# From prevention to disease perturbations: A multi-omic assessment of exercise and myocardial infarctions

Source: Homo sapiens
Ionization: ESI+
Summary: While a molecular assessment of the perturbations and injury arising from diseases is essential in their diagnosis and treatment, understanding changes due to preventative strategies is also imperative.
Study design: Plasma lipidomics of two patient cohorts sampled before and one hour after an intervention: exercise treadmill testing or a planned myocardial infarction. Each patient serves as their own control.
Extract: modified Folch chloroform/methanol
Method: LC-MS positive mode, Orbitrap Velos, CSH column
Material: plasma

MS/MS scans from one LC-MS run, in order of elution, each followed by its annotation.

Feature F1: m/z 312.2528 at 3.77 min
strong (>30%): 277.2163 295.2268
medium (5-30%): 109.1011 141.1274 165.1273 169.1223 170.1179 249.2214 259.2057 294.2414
Composition C18H34NO3+; not identified further. Confidence 1.00.
Assigned peaks: 295.2268 C18H31O3+ (NH3 lost); 277.2163 C18H29O2+ (H2O + NH3 lost); 259.2057 C18H27O+ (2 H2O + NH3 lost); 249.2214 C17H29O+ (CH5NO2 lost); 170.1179 C9H16NO2+; 169.1223 C10H17O2+; 165.1273 C11H17O+; 141.1274 C9H17O+; 109.1011 C8H13+

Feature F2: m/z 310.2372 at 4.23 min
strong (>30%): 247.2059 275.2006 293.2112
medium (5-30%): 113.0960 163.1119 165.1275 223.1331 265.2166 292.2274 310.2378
Composition C18H32NO3+; not identified further. Confidence 1.00.
Assigned peaks: 310.2378 C18H32NO3+ precursor; 293.2112 C18H29O3+ (NH3 lost); 292.2274 C18H30NO2+ (H2O lost); 275.2006 C18H27O2+ (H2O + NH3 lost); 265.2166 C17H29O2+ (CH3NO lost); 247.2059 C17H27O+ (CH5NO2 lost); 223.1331 C13H19O3+ (C5H13N lost); 165.1275 C11H17O+; 163.1119 C11H15O+; 113.0960 C7H13O+

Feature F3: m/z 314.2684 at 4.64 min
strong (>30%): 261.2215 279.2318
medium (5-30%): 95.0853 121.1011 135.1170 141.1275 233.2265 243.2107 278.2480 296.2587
Composition C18H36NO3+; not identified further. Confidence 1.00.
Assigned peaks: 296.2587 C18H34NO2+ (H2O lost); 279.2318 C18H31O2+ (H2O + NH3 lost); 278.2480 C18H32NO+ (2 H2O lost); 261.2215 C18H29O+ (2 H2O + NH3 lost); 243.2107 C18H27+ (H9NO3 lost); 233.2265 C17H29+ (CH7NO3 lost); 141.1275 C9H17O+; 135.1170 C10H15+; 121.1011 C9H13+; 95.0853 C7H11+

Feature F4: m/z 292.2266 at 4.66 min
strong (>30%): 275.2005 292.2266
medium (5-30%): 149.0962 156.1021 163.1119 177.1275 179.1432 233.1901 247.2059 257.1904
Composition C18H30NO2+; not identified further. Confidence 0.97.
Assigned peaks: 292.2266 C18H30NO2+ precursor; 275.2005 C18H27O2+ (NH3 lost); 257.1904 C18H25O+ (H2O + NH3 lost); 247.2059 C17H27O+ (CH3NO lost); 233.1901 C16H25O+ (C2H5NO lost); 179.1432 C12H19O+; 177.1275 C12H17O+; 163.1119 C11H15O+; 156.1021 C8H14NO2+; 149.0962 C10H13O+

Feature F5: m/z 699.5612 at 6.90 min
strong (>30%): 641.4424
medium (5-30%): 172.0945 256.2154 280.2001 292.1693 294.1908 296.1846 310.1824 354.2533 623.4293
Unassigned.

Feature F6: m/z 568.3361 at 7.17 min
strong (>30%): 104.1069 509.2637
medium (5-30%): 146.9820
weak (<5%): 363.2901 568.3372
Likely formula C28H52NO7P ([M+Na]+, ion C28H52NNaO7P+). Likely class: Glycerophospholipids. Confidence 0.93.
Assigned peaks: 568.3372 C28H52NNaO7P+ precursor; 509.2637 C25H43NaO7P+ (C3H9N lost); 363.2901 C23H39O3+; 146.9820 C2H5NaO4P+; 104.1069 C5H14NO+

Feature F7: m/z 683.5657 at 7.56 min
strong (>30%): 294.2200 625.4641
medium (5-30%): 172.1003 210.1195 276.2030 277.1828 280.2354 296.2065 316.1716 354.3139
No annotation.

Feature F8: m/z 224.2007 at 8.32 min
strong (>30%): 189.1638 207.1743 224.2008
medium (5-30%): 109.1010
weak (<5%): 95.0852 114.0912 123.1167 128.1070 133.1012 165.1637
Composition C14H26NO+; not identified further. Confidence 0.99.
Assigned peaks: 224.2008 C14H26NO+ precursor; 207.1743 C14H23O+ (NH3 lost); 189.1638 C14H21+ (H2O + NH3 lost); 165.1637 C12H21+ (C2H5NO lost); 128.1070 C7H14NO+ (C7H12 lost); 123.1167 C9H15+; 114.0912 C6H12NO+; 109.1010 C8H13+; 95.0852 C7H11+

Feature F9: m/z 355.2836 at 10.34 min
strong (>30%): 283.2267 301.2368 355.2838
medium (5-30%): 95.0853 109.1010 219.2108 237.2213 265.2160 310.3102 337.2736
Composition C21H39O4+; not identified further. Confidence 0.96.
Chance of each structure for C21H38O4 [M+H]+: 1,6-dioxacyclotricosane-7,23-dione, O=C1CCCCCCCCCCCCCCCC(=O)OCCCCO1, p=25%; not listed, p=75%
Assigned peaks: 355.2838 C21H39O4+ precursor; 337.2736 C21H37O3+ (H2O lost); 301.2368 C17H33O4+ (C4H6 lost); 283.2267 C17H31O3+ (C4H8O lost); 265.2160 C17H29O2+ (C4H10O2 lost); 237.2213 C16H29O+; 219.2108 C16H27+; 109.1010 C8H13+; 95.0853 C7H11+

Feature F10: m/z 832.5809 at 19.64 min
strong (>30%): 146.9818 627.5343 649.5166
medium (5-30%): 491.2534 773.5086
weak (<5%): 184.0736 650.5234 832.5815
Likely formula C46H84NO8P ([M+Na]+, ion C46H84NNaO8P+). Likely class: Glycerophospholipids. Confidence 0.94.
Assigned peaks: 832.5815 C46H84NNaO8P+ precursor; 773.5086 C43H75NaO8P+ (C3H9N lost); 650.5234 C37H74NNaO4P+; 491.2534 C25H41NaO6P+; 146.9818 C2H5NaO4P+

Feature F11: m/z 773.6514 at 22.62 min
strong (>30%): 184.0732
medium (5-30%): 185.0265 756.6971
Likely formula C44H89N2O6P ([M+H]+, ion C44H90N2O6P+). Likely class: Sphingolipids. Confidence 0.92.
Assigned peaks: 184.0732 C5H15NO4P+

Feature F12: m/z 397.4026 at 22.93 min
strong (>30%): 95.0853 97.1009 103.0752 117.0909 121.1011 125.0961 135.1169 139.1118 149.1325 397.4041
Ion formula probably C26H53O2+. Likely class: Fatty Acyls. Confidence 0.85.
Assigned peaks: 397.4041 C26H53O2+ precursor; 149.1325 C11H17+; 139.1118 C9H15O+; 135.1169 C10H15+; 125.0961 C8H13O+; 121.1011 C9H13+; 117.0909 C6H13O2+; 103.0752 C5H11O2+; 97.1009 C7H13+; 95.0853 C7H11+

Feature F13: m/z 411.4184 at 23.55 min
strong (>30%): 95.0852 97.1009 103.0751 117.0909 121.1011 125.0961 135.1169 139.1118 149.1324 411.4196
Composition C27H55O2+; not identified further. Likely class: Fatty Acyls. Confidence 0.91.
Assigned peaks: 411.4196 C27H55O2+ precursor; 149.1324 C11H17+; 139.1118 C9H15O+; 135.1169 C10H15+; 125.0961 C8H13O+; 121.1011 C9H13+; 117.0909 C6H13O2+; 103.0751 C5H11O2+; 97.1009 C7H13+; 95.0852 C7H11+

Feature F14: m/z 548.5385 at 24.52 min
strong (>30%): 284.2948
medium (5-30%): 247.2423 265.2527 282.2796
Composition C36H70NO2+; not identified further. Likely class: Fatty Acyls. Confidence 1.00.
Assigned peaks: 284.2948 C18H38NO+; 282.2796 C18H36NO+; 265.2527 C18H33O+; 247.2423 C18H31+

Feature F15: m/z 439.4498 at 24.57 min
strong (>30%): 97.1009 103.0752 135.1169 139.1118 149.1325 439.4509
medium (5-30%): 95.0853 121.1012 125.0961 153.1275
Composition C29H59O2+; not identified further. Likely class: Fatty Acyls. Confidence 0.95.
Assigned peaks: 439.4509 C29H59O2+ precursor; 153.1275 C10H17O+; 149.1325 C11H17+; 139.1118 C9H15O+; 135.1169 C10H15+; 125.0961 C8H13O+; 121.1012 C9H13+; 103.0752 C5H11O2+; 97.1009 C7H13+; 95.0853 C7H11+

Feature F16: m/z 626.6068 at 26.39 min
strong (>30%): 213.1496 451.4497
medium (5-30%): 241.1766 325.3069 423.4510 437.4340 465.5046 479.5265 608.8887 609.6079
Composition C39H80NO4+; not identified further. Confidence 0.92.
Assigned peaks: 465.5046 C32H65O+; 451.4497 C30H59O2+; 437.4340 C29H57O2+

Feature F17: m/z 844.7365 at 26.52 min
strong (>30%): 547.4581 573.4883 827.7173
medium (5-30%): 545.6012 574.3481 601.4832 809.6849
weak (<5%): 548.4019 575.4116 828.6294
Composition C53H98NO6+; not identified further. Likely class: Glycerolipids. Confidence 1.00.
Assigned peaks: 601.4832 C38H65O5+; 573.4883 C37H65O4+; 547.4581 C34H61NO4+•; 545.6012 C39H77+

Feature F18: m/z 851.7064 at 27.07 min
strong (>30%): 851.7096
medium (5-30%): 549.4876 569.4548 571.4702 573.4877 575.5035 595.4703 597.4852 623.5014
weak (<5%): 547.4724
Likely formula C53H96O6 ([M+Na]+, ion C53H96NaO6+). Likely class: Glycerolipids. Confidence 0.93.
Assigned peaks: 851.7096 C53H96NaO6+ precursor; 623.5014 C39H68NaO4+; 595.4703 C37H64NaO4+; 575.5035 C37H67O4+; 573.4877 C37H65O4+; 549.4876 C35H65O4+; 547.4724 C35H63O4+

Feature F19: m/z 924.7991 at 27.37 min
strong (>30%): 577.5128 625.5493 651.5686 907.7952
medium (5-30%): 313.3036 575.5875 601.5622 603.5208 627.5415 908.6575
Composition C59H106NO6+; not identified further. Likely class: Glycerolipids. Confidence 1.00.
Assigned peaks: 907.7952 C59H105NO5+•; 651.5686 C44H75O3+; 603.5208 C38H69NO4+•

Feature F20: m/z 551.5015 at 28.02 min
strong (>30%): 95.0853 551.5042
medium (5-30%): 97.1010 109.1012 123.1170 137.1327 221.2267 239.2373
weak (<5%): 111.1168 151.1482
Composition C35H67O4+; not identified further. Likely class: Glycerolipids. Confidence 1.00.
Assigned peaks: 551.5042 C35H67O4+ precursor; 239.2373 C16H31O+; 221.2267 C16H29+; 151.1482 C11H19+; 137.1327 C10H17+; 123.1170 C9H15+; 111.1168 C8H15+; 109.1012 C8H13+; 97.1010 C7H13+; 95.0853 C7H11+
